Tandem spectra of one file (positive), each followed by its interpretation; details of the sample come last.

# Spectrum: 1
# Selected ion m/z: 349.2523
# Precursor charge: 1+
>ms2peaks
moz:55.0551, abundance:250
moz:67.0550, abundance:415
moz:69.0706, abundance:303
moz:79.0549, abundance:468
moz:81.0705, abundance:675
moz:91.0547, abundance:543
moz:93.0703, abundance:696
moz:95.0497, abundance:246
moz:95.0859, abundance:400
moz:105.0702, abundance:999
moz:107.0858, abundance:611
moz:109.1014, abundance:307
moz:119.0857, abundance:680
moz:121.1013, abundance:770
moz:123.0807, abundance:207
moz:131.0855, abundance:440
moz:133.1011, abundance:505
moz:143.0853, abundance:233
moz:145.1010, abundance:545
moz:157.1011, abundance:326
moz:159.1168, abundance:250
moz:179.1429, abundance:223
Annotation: The ion is C25H33O+. Collision energy 27.5.
Ranked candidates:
  CC(C=O)=CC=CC=C(C)C=CC=C(C)C=CC1C(C)=CC(O)CC1(C)C as [M+H-H2O]+ 9%
  CC(C=O)=CC=CC=C(C)C=CC=C(C)C=CC1C(C)=CC=CC1(C)C as [M+H]+ (in silico) 4%
  CC(C)=CC=CC(C)=CC=CC(C)=CC=CC=C(C)C=CC=C(C)C=O as [M+H]+ (in silico) 3%
  not listed 84%

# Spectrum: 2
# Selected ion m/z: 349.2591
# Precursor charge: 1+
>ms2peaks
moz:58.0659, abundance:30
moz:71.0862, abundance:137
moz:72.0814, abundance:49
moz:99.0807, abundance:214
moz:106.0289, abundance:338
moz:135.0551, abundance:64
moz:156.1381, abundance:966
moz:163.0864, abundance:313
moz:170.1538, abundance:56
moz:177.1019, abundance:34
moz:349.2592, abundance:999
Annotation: Formula C19H32N4O2 ([M+H]+), rings plus double bonds: 6. No structure assigned. Collision energy 27.5.

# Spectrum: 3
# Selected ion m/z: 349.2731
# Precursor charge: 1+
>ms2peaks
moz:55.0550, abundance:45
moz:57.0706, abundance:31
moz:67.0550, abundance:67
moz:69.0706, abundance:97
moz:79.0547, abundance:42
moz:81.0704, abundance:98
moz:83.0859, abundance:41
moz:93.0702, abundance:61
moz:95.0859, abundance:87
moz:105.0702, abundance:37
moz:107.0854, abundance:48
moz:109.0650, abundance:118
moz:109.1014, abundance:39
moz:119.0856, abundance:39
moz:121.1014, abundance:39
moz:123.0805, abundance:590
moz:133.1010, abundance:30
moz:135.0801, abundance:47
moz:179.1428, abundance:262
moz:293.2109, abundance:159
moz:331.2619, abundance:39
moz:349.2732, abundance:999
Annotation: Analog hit: FA 20:2;O | [M+H-H2O]+ | delta +42.0106 | +C2H2O. That gives C22H37O3+. The formula is firmer than the structure. Collision energy 27.5.

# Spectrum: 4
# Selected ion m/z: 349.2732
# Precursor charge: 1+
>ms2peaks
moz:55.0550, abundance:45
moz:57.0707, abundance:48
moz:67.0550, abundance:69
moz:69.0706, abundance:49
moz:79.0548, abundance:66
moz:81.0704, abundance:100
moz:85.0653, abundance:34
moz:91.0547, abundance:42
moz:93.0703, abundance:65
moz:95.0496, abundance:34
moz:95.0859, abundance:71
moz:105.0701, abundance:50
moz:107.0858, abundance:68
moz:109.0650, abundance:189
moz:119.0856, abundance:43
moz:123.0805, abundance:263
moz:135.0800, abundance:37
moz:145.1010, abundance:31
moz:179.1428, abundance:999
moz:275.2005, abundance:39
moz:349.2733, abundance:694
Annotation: The ion is C22H37O3+. Class: Fatty Acyls. Collision energy 27.5.

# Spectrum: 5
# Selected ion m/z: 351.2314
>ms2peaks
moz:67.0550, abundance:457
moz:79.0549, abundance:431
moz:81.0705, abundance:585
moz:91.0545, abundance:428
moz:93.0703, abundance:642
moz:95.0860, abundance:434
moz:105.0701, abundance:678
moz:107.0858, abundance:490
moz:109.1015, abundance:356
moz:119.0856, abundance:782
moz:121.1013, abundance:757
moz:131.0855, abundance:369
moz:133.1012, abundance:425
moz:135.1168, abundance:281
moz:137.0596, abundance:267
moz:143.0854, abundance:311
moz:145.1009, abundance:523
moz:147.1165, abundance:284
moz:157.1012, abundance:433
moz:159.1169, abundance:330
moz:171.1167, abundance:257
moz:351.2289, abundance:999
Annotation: Unknown. Collision energy 27.5.

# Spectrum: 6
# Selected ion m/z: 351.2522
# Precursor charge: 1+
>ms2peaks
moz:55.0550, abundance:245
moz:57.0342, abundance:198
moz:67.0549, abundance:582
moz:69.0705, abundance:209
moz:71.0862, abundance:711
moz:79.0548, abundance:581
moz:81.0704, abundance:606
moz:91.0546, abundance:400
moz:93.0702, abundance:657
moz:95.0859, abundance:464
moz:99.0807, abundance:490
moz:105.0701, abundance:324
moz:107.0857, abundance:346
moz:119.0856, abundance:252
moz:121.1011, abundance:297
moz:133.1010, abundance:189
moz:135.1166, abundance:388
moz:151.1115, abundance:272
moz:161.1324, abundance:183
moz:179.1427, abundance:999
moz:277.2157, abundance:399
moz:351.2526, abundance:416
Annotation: The ion is C21H35O4+. Collision energy 27.5.

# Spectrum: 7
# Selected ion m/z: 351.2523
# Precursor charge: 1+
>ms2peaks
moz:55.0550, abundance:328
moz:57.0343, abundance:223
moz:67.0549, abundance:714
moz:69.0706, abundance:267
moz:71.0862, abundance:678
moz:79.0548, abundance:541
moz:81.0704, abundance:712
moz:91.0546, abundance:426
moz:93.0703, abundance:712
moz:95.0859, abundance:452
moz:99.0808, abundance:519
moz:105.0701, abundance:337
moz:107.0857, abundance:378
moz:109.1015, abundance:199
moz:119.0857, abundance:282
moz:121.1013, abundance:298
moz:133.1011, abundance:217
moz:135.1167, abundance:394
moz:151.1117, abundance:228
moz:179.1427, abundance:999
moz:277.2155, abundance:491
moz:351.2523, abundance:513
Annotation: The ion is C21H35O4+. Collision energy 27.5.

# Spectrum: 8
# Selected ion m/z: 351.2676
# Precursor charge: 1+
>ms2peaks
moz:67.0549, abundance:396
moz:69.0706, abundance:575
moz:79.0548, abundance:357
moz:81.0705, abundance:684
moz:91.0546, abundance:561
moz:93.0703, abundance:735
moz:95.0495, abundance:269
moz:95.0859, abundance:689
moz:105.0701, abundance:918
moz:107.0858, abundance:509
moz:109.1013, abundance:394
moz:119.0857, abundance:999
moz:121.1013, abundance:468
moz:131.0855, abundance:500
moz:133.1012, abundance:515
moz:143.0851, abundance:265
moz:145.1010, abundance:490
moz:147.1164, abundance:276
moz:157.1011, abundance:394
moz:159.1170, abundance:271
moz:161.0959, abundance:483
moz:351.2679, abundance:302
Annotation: The ion is C25H35O+. Class: Prenol lipids. Collision energy 27.5.

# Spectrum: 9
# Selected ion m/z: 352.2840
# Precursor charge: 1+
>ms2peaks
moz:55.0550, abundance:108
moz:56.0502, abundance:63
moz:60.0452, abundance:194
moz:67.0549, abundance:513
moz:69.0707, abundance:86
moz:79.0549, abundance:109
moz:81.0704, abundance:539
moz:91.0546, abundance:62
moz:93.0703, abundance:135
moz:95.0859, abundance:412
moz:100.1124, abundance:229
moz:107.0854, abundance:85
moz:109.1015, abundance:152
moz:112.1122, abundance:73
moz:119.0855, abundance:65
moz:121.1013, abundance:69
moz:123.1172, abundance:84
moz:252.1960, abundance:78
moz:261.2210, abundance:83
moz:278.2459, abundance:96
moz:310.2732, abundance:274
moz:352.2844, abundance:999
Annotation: The ion is C21H38NO3+. Collision energy 27.5.

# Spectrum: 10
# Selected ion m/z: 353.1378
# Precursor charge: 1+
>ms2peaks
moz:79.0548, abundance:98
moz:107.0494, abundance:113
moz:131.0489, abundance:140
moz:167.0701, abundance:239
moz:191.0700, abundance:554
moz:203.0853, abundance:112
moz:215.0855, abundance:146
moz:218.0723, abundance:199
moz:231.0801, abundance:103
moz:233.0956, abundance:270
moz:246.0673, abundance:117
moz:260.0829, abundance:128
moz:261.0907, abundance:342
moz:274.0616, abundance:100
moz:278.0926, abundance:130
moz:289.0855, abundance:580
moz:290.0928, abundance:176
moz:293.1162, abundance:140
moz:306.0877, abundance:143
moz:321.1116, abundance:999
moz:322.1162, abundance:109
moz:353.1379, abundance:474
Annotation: The ion is C21H21O5+. Collision energy 27.5.

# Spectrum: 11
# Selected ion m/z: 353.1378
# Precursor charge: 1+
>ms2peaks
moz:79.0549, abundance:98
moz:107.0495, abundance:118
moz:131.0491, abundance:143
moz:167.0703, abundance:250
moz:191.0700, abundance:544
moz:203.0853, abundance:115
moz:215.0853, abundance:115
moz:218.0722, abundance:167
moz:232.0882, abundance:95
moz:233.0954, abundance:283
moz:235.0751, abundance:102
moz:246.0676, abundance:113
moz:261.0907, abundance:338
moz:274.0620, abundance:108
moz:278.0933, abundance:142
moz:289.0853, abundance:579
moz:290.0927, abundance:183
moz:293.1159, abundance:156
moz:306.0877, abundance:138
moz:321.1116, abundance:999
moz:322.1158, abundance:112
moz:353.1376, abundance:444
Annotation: The ion is C21H21O5+. Collision energy 27.5.

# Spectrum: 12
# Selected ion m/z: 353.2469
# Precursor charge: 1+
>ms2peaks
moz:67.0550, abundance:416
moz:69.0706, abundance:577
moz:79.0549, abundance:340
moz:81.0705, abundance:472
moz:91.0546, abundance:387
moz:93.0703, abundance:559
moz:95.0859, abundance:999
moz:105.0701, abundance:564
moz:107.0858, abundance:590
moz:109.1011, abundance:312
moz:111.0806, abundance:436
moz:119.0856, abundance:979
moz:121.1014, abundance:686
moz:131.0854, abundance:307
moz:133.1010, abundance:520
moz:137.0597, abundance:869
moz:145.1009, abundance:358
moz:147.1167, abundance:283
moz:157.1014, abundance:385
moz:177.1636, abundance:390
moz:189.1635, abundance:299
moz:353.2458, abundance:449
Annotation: The ion is C24H33O2+. Collision energy 27.5.

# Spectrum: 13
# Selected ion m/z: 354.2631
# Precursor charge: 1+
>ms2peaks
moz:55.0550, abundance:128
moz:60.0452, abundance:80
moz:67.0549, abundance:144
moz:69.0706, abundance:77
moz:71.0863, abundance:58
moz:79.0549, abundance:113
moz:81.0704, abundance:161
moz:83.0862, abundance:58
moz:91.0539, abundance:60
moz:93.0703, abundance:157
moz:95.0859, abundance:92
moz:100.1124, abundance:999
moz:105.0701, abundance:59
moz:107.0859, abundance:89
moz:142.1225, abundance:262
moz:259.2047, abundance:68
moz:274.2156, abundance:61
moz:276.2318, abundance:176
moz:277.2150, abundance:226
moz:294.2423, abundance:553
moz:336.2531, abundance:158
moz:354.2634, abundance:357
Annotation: The ion is C20H36NO4+. Collision energy 27.5.

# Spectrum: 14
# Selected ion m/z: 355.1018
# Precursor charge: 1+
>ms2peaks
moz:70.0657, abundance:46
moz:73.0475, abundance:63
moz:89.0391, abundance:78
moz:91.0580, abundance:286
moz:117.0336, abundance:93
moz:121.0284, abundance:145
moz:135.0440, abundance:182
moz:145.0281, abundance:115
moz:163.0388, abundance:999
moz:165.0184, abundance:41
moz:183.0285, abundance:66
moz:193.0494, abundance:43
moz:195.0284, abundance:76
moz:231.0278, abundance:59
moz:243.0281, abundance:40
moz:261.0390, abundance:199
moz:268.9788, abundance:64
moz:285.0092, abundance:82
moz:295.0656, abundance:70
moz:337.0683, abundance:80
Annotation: The ion is C16H19O9+. Class: Cinnamic acids and derivatives. Collision energy 27.5.
Ranked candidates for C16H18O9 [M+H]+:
  Chlorogenic Acid, O=C(C=Cc1ccc(O)c(O)c1)OC1CC(O)(C(=O)O)CC(O)C1O 26%
  Cryptochlorogenic acid, O=C(C=Cc1ccc(O)c(O)c1)OC1C(O)CC(O)(C(=O)O)CC1O 6%
  O=C(C=Cc1ccc(O)c(O)c1)OC1CC(O)CC(O)(C(=O)O)C1O 5%
  not listed 63%

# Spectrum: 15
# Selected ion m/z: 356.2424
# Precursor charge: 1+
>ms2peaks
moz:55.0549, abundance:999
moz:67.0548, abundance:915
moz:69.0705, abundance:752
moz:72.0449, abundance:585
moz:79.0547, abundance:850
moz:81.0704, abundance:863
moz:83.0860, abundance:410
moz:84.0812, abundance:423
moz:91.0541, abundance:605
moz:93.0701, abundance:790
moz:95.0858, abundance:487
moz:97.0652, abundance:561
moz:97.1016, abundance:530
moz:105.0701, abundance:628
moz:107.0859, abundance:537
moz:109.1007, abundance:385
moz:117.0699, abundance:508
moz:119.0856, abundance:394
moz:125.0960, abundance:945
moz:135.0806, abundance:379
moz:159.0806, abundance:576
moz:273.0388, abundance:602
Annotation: The ion is C19H34NO5+. Collision energy 27.5.

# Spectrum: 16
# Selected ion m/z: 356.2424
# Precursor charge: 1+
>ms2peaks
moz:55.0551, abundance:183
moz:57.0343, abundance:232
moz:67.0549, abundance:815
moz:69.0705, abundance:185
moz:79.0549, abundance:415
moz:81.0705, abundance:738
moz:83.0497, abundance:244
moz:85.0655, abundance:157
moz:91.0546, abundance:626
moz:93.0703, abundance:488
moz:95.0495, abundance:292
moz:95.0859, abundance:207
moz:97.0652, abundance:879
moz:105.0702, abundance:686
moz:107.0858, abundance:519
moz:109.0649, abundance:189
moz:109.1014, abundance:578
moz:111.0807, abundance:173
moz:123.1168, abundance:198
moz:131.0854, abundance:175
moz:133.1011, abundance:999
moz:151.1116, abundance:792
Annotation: Ion C19H34NO5+, likely [M+NH4]+ of C19H30O5; structure open. Collision energy 27.5.

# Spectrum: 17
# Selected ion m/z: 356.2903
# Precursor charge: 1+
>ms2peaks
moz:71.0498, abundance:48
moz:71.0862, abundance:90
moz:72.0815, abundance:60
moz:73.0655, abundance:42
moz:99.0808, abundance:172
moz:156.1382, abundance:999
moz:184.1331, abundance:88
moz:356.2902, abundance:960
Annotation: Ion C19H38N3O3+, likely [M+H]+ of C19H37N3O3; structure open. Collision energy 27.5.

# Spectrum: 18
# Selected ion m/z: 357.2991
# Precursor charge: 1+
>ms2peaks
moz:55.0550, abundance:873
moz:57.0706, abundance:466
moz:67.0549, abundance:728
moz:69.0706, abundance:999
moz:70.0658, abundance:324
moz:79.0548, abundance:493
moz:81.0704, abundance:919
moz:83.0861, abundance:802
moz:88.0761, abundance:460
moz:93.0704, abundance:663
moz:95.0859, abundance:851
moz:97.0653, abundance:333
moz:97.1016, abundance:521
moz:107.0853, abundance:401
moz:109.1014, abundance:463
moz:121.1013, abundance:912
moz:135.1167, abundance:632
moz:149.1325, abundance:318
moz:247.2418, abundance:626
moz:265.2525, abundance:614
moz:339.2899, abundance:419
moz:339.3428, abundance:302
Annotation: [M+H]+ of MG 18:1, C21H40O4; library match, given at the level the spectrum supports. The chain is known only by its carbons and double bonds. Belongs to monoacylglycerol. Collision energy 27.5.

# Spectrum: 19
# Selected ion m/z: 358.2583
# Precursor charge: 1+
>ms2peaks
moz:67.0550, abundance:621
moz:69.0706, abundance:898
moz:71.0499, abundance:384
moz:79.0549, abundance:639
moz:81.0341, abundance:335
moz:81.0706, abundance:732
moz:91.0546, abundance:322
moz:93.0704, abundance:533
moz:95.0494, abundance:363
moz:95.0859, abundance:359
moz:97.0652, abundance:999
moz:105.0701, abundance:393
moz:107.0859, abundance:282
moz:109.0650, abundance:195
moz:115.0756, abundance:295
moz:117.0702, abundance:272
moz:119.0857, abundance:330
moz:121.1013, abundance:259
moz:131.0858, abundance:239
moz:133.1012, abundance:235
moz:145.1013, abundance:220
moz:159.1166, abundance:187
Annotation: Ion C19H36NO5+, likely [M+NH4]+ of C19H32O5; structure open. Collision energy 27.5.

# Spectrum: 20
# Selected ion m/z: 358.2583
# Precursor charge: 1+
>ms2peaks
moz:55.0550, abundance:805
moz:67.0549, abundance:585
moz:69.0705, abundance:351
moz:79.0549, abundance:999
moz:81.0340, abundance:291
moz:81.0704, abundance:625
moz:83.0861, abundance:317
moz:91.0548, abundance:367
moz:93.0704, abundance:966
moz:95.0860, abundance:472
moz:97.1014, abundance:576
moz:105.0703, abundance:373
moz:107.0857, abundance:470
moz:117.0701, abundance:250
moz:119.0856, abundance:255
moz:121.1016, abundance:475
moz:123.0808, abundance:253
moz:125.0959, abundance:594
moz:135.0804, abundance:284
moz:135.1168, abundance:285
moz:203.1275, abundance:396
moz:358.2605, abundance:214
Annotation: Ion C19H36NO5+, likely [M+NH4]+ of C19H32O5; structure open. Collision energy 27.5.

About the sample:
Study organism: Bombax ceiba
Instrument: Q Exactive
Title: Reference metabolome of Bombax ceiba, several tissues, redundant spectra removed
